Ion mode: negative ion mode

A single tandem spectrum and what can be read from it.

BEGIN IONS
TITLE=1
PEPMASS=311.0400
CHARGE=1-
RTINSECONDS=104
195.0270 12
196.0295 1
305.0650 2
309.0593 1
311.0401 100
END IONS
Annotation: The ion is C13H11O9-. Estimated probability 0.91.
Peak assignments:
195.0270: C9H7O5-
311.0401: precursor
